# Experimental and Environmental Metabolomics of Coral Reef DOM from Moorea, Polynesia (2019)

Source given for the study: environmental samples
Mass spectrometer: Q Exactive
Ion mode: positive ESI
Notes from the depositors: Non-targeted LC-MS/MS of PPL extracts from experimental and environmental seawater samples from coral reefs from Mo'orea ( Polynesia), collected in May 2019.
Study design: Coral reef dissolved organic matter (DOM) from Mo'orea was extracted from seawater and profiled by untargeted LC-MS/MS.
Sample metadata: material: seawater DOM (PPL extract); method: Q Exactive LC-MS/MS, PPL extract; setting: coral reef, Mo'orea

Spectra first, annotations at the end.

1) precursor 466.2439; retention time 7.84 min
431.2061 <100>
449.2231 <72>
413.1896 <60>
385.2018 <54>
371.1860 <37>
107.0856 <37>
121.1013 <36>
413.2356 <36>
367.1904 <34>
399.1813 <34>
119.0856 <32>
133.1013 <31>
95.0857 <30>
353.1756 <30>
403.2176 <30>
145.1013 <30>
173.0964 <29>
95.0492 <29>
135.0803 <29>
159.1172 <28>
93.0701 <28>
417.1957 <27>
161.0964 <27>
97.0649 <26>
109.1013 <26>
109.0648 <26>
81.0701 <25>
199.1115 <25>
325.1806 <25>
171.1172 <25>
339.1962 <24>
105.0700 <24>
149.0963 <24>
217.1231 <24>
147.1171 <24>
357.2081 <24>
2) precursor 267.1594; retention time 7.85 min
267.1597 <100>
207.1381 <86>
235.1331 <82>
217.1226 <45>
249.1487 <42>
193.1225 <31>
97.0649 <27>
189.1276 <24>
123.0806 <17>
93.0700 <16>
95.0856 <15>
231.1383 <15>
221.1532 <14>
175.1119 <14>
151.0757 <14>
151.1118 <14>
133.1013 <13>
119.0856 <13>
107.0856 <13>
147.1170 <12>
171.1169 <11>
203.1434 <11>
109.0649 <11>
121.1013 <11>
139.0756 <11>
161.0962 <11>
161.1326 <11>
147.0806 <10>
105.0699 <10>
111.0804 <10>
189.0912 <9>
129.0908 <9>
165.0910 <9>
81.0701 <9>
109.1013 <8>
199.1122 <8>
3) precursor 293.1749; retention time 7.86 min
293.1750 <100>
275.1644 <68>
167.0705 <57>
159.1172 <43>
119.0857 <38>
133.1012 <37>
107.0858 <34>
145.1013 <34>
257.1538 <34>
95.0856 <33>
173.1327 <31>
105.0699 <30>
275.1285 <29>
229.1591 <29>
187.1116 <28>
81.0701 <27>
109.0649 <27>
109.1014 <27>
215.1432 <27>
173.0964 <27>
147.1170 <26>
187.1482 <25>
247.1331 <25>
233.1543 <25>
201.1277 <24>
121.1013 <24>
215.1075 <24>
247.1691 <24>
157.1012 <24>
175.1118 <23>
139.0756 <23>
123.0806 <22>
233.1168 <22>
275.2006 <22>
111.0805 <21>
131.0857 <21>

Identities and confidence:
1 (466.2439): Ion C24H36NO8+, likely [M+NH4]+ of C24H32O8; structure open. Confidence 0.93.
2 (267.1594): The ion is C15H23O4+.
3 (293.1749): Main product ions: 275.1644 C17H23O3+, 167.0705 C9H11O3+, 159.1172 C12H15+. The ion is C17H25O4+. Confidence 1.00.
